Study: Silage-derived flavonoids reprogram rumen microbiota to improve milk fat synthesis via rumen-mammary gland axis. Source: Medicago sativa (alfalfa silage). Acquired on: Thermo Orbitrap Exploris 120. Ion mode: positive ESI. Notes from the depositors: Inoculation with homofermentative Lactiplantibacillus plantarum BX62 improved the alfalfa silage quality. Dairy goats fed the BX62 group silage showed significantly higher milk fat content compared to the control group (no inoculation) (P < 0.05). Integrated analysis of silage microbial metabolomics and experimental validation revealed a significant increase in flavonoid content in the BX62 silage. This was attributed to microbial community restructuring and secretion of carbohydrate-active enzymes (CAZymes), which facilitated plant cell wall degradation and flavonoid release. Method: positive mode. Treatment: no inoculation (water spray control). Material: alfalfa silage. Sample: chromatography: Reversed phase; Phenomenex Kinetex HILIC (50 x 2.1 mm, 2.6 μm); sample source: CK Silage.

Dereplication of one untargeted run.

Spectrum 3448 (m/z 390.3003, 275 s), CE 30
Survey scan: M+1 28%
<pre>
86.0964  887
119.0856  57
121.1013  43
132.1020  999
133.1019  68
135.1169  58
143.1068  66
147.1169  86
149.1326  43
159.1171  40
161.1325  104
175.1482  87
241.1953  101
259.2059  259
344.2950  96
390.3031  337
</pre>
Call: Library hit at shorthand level: FA 18:4 amide of leucine | C24H39NO3 | [M+H]+.
Peaks:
  390.3031 = C24H40NO3+ (precursor)
  344.2950 = C23H38NO+
  259.2059 = C18H27O+
  241.1953 = C18H25+
  175.1482 = C13H19+
  161.1325 = C12H17+
  159.1171 = C12H15+
  149.1326 = C11H17+
  147.1169 = C11H15+
  135.1169 = C10H15+
  133.1019 = C10H13+
  132.1020 = C6H14NO2+
  121.1013 = C9H13+
  119.0856 = C9H11+
  86.0964 = C5H12N+

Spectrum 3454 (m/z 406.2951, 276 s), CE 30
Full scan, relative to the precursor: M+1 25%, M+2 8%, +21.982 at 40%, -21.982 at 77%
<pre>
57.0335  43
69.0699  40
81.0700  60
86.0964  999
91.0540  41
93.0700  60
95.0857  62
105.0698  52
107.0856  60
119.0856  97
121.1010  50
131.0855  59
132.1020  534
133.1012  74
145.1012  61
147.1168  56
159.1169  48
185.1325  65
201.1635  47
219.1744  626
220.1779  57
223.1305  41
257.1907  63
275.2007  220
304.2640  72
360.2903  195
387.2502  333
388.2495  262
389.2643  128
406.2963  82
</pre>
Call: The ion is C24H40NO4+. Likely class: Carboxylic acids and derivatives.
Peaks:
  406.2963 = C24H40NO4+ (precursor)
  360.2903 = C23H38NO2+
  304.2640 = C20H34NO+
  275.2007 = C18H27O2+
  257.1907 = C18H25O+
  219.1744 = C15H23O+
  201.1635 = C15H21+
  185.1325 = C14H17+
  159.1169 = C12H15+
  147.1168 = C11H15+
  145.1012 = C11H13+
  133.1012 = C10H13+
  132.1020 = C6H14NO2+
  131.0855 = C10H11+
  121.1010 = C9H13+
  119.0856 = C9H11+
  107.0856 = C8H11+
  105.0698 = C8H9+
  95.0857 = C7H11+
  93.0700 = C7H9+
  91.0540 = C7H7+
  86.0964 = C5H12N+
  81.0700 = C6H9+
  69.0699 = C5H9+
  57.0335 = C3H5O+

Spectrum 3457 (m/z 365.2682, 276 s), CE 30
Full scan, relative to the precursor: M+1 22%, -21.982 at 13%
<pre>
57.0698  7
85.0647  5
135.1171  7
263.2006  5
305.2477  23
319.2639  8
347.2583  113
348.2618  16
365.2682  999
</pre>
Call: The ion is C22H37O4+.
Peaks:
  365.2682 = C22H37O4+ (precursor)
  347.2583 = C22H35O3+
  319.2639 = C21H35O2+
  305.2477 = C20H33O2+
  263.2006 = C17H27O2+
  135.1171 = C10H15+
  85.0647 = C5H9O+
  57.0698 = C4H9+

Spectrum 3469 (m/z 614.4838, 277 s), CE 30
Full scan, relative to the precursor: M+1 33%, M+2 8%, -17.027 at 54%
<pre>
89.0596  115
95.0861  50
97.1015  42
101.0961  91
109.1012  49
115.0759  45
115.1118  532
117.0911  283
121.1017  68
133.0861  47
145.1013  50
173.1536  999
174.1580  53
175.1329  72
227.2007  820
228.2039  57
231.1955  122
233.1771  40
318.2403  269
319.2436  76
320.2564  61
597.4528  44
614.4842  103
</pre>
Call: Likely formula C31H64O10 ([M+NH4]+, ion C31H68NO10+). Likely class: Organooxygen compounds.
Candidates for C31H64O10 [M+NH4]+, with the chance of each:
  CCCCOCC(C)OCC(C)OCC(C)OCC(C)OCC(C)OCC(C)OCC(C)OCC(C)OCC(C)O (0.43)
  CCCCOC(C)COC(C)COC(C)COC(C)COC(C)COC(C)COC(C)COC(C)COC(C)CO (0.14)
  not listed (0.43)
Peaks:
  614.4842 = C31H68NO10+ (precursor)
  231.1955 = C13H27O3+
  227.2007 = C14H27O2+
  175.1329 = C9H19O3+
  173.1536 = C10H21O2+
  145.1013 = C11H13+
  133.0861 = C6H13O3+
  121.1017 = C9H13+
  117.0911 = C6H13O2+
  115.1118 = C7H15O+
  115.0759 = C6H11O2+
  109.1012 = C8H13+
  101.0961 = C6H13O+
  97.1015 = C7H13+
  95.0861 = C7H11+
  89.0596 = C4H9O2+

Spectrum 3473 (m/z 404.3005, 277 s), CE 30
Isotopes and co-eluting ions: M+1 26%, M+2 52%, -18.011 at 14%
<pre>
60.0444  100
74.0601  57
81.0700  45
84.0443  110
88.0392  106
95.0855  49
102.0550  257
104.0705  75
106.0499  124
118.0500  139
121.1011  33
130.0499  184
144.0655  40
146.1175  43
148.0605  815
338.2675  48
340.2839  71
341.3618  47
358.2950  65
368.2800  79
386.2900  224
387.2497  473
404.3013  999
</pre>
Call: Likely formula C21H41NO6 ([M+H]+, ion C21H42NO6+).
Peaks:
  404.3013 = C21H42NO6+ (precursor)
  386.2900 = C21H40NO5+
  368.2800 = C21H38NO4+
  358.2950 = C20H40NO4+
  340.2839 = C20H38NO3+
  148.0605 = C5H10NO4+
  146.1175 = C7H16NO2+
  144.0655 = C6H10NO3+
  130.0499 = C5H8NO3+
  121.1011 = C9H13+
  118.0500 = C4H8NO3+
  106.0499 = C3H8NO3+
  104.0705 = C4H10NO2+
  102.0550 = C4H8NO2+
  95.0855 = C7H11+
  88.0392 = C3H6NO2+
  84.0443 = C4H6NO+
  81.0700 = C6H9+
  74.0601 = C3H8NO+
  60.0444 = C2H6NO+

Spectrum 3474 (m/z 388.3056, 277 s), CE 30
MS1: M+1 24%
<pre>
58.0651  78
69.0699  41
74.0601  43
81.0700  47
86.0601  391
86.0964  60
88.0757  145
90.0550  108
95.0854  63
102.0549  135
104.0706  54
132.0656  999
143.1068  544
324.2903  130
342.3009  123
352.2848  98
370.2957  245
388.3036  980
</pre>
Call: Likely formula C21H41NO5 ([M+H]+, ion C21H42NO5+).
Peaks:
  388.3036 = C21H42NO5+ (precursor)
  370.2957 = C21H40NO4+
  352.2848 = C21H38NO3+
  342.3009 = C20H40NO3+
  324.2903 = C20H38NO2+
  143.1068 = C8H15O2+
  132.0656 = C5H10NO3+
  104.0706 = C4H10NO2+
  102.0549 = C4H8NO2+
  95.0854 = C7H11+
  90.0550 = C3H8NO2+
  88.0757 = C4H10NO+
  86.0964 = C5H12N+
  86.0601 = C4H8NO+
  81.0700 = C6H9+
  74.0601 = C3H8NO+
  69.0699 = C5H9+
  58.0651 = C3H8N+

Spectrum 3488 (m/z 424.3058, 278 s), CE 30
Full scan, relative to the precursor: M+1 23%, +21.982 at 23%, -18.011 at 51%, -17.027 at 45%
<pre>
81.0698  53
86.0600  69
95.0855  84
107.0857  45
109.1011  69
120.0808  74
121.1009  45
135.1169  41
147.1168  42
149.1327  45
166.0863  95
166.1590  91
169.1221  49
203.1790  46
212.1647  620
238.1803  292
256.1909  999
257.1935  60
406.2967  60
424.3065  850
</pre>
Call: Tentative composition C24H42NO5+.
Peaks:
  424.3065 = C24H42NO5+ (precursor)
  406.2967 = C24H40NO4+
  256.1909 = C14H26NO3+
  238.1803 = C14H24NO2+
  212.1647 = C12H22NO2+
  203.1790 = C15H23+
  169.1221 = C10H17O2+
  166.1590 = C11H20N+
  166.0863 = C9H12NO2+
  149.1327 = C11H17+
  147.1168 = C11H15+
  135.1169 = C10H15+
  121.1009 = C9H13+
  120.0808 = C8H10N+
  109.1011 = C8H13+
  107.0857 = C8H11+
  95.0855 = C7H11+
  86.0600 = C4H8NO+
  81.0698 = C6H9+

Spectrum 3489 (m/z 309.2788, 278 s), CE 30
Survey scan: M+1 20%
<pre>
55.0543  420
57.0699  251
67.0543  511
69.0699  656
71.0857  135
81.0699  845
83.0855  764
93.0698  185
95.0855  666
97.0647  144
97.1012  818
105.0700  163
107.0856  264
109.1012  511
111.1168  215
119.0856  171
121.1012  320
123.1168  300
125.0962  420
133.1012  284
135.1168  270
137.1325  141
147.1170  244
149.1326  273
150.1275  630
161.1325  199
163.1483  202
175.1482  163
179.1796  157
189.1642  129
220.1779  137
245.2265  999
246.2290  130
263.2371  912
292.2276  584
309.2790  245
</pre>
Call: Tentative: FA 18:2 ethyl ester (C20H36O2, [M+H]+). Class: fatty acid ester.
Peaks:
  309.2790 = C20H37O2+ (precursor)
  263.2371 = C18H31O+
  245.2265 = C18H29+
  179.1796 = C13H23+
  163.1483 = C12H19+
  161.1325 = C12H17+
  149.1326 = C11H17+
  147.1170 = C11H15+
  137.1325 = C10H17+
  135.1168 = C10H15+
  133.1012 = C10H13+
  125.0962 = C8H13O+
  123.1168 = C9H15+
  121.1012 = C9H13+
  119.0856 = C9H11+
  111.1168 = C8H15+
  109.1012 = C8H13+
  107.0856 = C8H11+
  105.0700 = C8H9+
  97.1012 = C7H13+
  97.0647 = C6H9O+
  95.0855 = C7H11+
  93.0698 = C7H9+
  83.0855 = C6H11+
  81.0699 = C6H9+

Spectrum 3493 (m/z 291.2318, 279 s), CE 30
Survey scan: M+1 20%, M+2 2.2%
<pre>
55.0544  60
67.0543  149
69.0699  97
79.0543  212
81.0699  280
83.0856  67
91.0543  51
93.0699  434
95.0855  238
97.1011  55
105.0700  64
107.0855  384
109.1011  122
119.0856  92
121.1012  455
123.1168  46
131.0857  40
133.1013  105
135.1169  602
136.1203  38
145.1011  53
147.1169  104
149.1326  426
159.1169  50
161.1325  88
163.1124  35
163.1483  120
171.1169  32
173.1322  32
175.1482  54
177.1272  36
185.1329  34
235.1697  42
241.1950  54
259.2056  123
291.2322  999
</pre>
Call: The ion is C19H31O2+. Likely class: Fatty Acyls.
Peaks:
  291.2322 = C19H31O2+ (precursor)
  259.2056 = C18H27O+
  241.1950 = C18H25+
  235.1697 = C15H23O2+
  177.1272 = C12H17O+
  175.1482 = C13H19+
  173.1322 = C13H17+
  163.1483 = C12H19+
  163.1124 = C11H15O+
  161.1325 = C12H17+
  159.1169 = C12H15+
  149.1326 = C11H17+
  147.1169 = C11H15+
  145.1011 = C11H13+
  135.1169 = C10H15+
  133.1013 = C10H13+
  131.0857 = C10H11+
  123.1168 = C9H15+
  121.1012 = C9H13+
  119.0856 = C9H11+
  109.1011 = C8H13+
  107.0855 = C8H11+
  105.0700 = C8H9+
  97.1011 = C7H13+
  95.0855 = C7H11+
  93.0699 = C7H9+
  91.0543 = C7H7+
  83.0856 = C6H11+
  81.0699 = C6H9+
  79.0543 = C6H7+
  69.0699 = C5H9+
  67.0543 = C5H7+
  55.0544 = C4H7+

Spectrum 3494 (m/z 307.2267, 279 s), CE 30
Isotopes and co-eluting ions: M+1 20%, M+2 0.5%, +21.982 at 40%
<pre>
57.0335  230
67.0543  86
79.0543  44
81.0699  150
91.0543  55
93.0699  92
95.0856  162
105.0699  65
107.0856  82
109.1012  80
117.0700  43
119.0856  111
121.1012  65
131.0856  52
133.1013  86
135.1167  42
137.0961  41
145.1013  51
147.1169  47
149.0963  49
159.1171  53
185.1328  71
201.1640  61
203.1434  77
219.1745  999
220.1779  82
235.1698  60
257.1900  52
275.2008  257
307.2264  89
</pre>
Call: The ion is C19H31O3+.
Peaks:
  307.2264 = C19H31O3+ (precursor)
  275.2008 = C18H27O2+
  257.1900 = C18H25O+
  235.1698 = C15H23O2+
  219.1745 = C15H23O+
  203.1434 = C14H19O+
  201.1640 = C15H21+
  159.1171 = C12H15+
  149.0963 = C10H13O+
  147.1169 = C11H15+
  145.1013 = C11H13+
  137.0961 = C9H13O+
  135.1167 = C10H15+
  133.1013 = C10H13+
  131.0856 = C10H11+
  121.1012 = C9H13+
  119.0856 = C9H11+
  117.0700 = C9H9+
  109.1012 = C8H13+
  107.0856 = C8H11+
  105.0699 = C8H9+
  95.0856 = C7H11+
  93.0699 = C7H9+
  91.0543 = C7H7+
  81.0699 = C6H9+
  79.0543 = C6H7+
  67.0543 = C5H7+
  57.0335 = C3H5O+

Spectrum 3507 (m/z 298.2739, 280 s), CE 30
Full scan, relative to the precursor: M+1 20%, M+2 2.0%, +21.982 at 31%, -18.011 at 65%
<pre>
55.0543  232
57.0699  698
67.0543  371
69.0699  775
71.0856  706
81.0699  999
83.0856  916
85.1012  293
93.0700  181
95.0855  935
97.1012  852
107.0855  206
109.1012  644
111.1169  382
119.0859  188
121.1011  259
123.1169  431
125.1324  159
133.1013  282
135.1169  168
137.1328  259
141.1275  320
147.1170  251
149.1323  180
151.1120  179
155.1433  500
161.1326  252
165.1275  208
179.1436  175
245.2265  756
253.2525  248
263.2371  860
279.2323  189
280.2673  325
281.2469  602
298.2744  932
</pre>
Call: The ion is C18H36NO2+. Likely class: Fatty Acyls.
Peaks:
  298.2744 = C18H36NO2+ (precursor)
  281.2469 = C18H33O2+
  263.2371 = C18H31O+
  253.2525 = C17H33O+
  245.2265 = C18H29+
  161.1326 = C12H17+
  155.1433 = C10H19O+
  151.1120 = C10H15O+
  149.1323 = C11H17+
  147.1170 = C11H15+
  141.1275 = C9H17O+
  137.1328 = C10H17+
  135.1169 = C10H15+
  133.1013 = C10H13+
  125.1324 = C9H17+
  123.1169 = C9H15+
  121.1011 = C9H13+
  119.0859 = C9H11+
  111.1169 = C8H15+
  109.1012 = C8H13+
  107.0855 = C8H11+
  97.1012 = C7H13+
  95.0855 = C7H11+
  93.0700 = C7H9+
  85.1012 = C6H13+
  83.0856 = C6H11+
  81.0699 = C6H9+
  71.0856 = C5H11+
  69.0699 = C5H9+
  67.0543 = C5H7+
  57.0699 = C4H9+
  55.0543 = C4H7+

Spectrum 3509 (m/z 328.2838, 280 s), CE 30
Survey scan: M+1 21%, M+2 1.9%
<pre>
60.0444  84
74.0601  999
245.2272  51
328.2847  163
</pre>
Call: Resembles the [M+H]+ spectrum of 3-hydroxyhexadecanoyl serine (CCCCCCCCCCCCCC(O)CC(=O)NC(CO)C(=O)O, m/z 360.2744); the precursor differs by -O2. Formula C19H37NO3, [M+H]+. Suggests two oxygens fewer. Treat the relationship as a lead only.
Peaks:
  328.2847 = C19H38NO3+ (precursor)
  74.0601 = C3H8NO+
  60.0444 = C2H6NO+

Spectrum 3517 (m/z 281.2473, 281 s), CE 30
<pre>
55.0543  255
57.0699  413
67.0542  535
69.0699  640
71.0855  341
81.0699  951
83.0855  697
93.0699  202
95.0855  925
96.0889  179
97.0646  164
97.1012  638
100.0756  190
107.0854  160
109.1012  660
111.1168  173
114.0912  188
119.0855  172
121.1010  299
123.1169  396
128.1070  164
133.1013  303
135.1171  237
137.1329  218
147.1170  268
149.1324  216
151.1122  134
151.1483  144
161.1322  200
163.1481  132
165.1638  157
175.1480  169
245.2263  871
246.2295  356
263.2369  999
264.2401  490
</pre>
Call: The ion is C18H33O2+.
Peaks:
  263.2369 = C18H31O+
  245.2263 = C18H29+
  165.1638 = C12H21+
  163.1481 = C12H19+
  151.1483 = C11H19+
  151.1122 = C10H15O+
  149.1324 = C11H17+
  147.1170 = C11H15+
  137.1329 = C10H17+
  135.1171 = C10H15+
  133.1013 = C10H13+
  123.1169 = C9H15+
  121.1010 = C9H13+
  119.0855 = C9H11+
  111.1168 = C8H15+
  109.1012 = C8H13+
  107.0854 = C8H11+
  97.1012 = C7H13+
  97.0646 = C6H9O+
  95.0855 = C7H11+
  93.0699 = C7H9+
  83.0855 = C6H11+
  81.0699 = C6H9+
  71.0855 = C5H11+
  69.0699 = C5H9+
  67.0542 = C5H7+
  57.0699 = C4H9+
  55.0543 = C4H7+

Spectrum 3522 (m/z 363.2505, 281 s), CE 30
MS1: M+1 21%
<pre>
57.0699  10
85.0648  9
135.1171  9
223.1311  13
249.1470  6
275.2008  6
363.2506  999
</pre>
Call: The ion is C20H36NaO4+. Another ion of the same compound would help confirm this.
Peaks:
  363.2506 = C20H36NaO4+ (precursor)
  275.2008 = C18H27O2+
  249.1470 = C13H22NaO3+
  223.1311 = C11H20NaO3+
  135.1171 = C10H15+
  85.0648 = C5H9O+
  57.0699 = C4H9+

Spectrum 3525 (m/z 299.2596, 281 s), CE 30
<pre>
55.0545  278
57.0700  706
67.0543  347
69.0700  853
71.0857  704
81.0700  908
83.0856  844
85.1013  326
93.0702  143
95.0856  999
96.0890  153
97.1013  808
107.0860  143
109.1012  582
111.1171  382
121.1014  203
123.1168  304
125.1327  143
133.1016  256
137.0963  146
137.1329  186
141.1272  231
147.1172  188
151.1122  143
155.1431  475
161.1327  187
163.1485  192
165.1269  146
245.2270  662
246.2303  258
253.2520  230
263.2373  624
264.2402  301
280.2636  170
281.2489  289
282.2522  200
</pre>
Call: The ion is C18H35O3+.
Peaks:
  263.2373 = C18H31O+
  253.2520 = C17H33O+
  245.2270 = C18H29+
  163.1485 = C12H19+
  161.1327 = C12H17+
  155.1431 = C10H19O+
  151.1122 = C10H15O+
  147.1172 = C11H15+
  141.1272 = C9H17O+
  137.1329 = C10H17+
  137.0963 = C9H13O+
  133.1016 = C10H13+
  125.1327 = C9H17+
  123.1168 = C9H15+
  121.1014 = C9H13+
  111.1171 = C8H15+
  109.1012 = C8H13+
  107.0860 = C8H11+
  97.1013 = C7H13+
  95.0856 = C7H11+
  93.0702 = C7H9+
  85.1013 = C6H13+
  83.0856 = C6H11+
  81.0700 = C6H9+
  71.0857 = C5H11+
  69.0700 = C5H9+
  67.0543 = C5H7+
  57.0700 = C4H9+
  55.0545 = C4H7+

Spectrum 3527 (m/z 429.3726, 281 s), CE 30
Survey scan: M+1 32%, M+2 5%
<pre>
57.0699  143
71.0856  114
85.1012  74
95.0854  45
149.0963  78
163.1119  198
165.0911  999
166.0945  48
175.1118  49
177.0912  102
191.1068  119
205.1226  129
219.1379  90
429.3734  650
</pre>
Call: The ion is C29H49O2+. Likely class: Prenol lipids.
Peaks:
  429.3734 = C29H49O2+ (precursor)
  219.1379 = C14H19O2+
  205.1226 = C13H17O2+
  191.1068 = C12H15O2+
  177.0912 = C11H13O2+
  175.1118 = C12H15O+
  165.0911 = C10H13O2+
  163.1119 = C11H15O+
  149.0963 = C10H13O+
  95.0854 = C7H11+
  85.1012 = C6H13+
  71.0856 = C5H11+
  57.0699 = C4H9+

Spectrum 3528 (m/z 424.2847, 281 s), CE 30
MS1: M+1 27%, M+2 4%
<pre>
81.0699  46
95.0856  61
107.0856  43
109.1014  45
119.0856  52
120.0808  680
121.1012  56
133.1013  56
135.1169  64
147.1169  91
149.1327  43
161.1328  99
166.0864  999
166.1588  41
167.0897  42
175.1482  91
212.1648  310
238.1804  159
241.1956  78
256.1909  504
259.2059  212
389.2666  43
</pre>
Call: Likely formula C27H37NO3 ([M+H]+, ion C27H38NO3+). Likely class: Carboxylic acids and derivatives.
Peaks:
  259.2059 = C18H27O+
  256.1909 = C14H26NO3+
  241.1956 = C18H25+
  238.1804 = C14H24NO2+
  212.1648 = C12H22NO2+
  175.1482 = C13H19+
  166.1588 = C11H20N+
  166.0864 = C9H12NO2+
  161.1328 = C12H17+
  149.1327 = C11H17+
  147.1169 = C11H15+
  135.1169 = C10H15+
  133.1013 = C10H13+
  121.1012 = C9H13+
  120.0808 = C8H10N+
  119.0856 = C9H11+
  109.1014 = C8H13+
  107.0856 = C8H11+
  95.0856 = C7H11+
  81.0699 = C6H9+

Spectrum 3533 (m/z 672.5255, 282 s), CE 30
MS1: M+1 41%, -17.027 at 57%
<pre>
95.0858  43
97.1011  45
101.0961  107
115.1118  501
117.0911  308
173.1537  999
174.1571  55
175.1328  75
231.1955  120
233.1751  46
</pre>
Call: Likely formula C34H70O11 ([M+NH4]+, ion C34H74NO11+). Likely class: Organooxygen compounds.
Candidates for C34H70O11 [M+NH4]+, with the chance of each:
  CCCCOC(C)COC(C)COC(C)COC(C)COC(C)COC(C)COC(C)COC(C)COC(C)COC(C)CO (0.15)
  CCCCOCC(C)OCC(C)OCC(C)OCC(C)OCC(C)OCC(C)OCC(C)OCC(C)OCC(C)OCC(C)O (in silico) (0.12)
  not listed (0.73)
Peaks:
  233.1751 = C12H25O4+
  231.1955 = C13H27O3+
  175.1328 = C9H19O3+
  173.1537 = C10H21O2+
  117.0911 = C6H13O2+
  115.1118 = C7H15O+
  101.0961 = C6H13O+
  97.1011 = C7H13+
  95.0858 = C7H11+
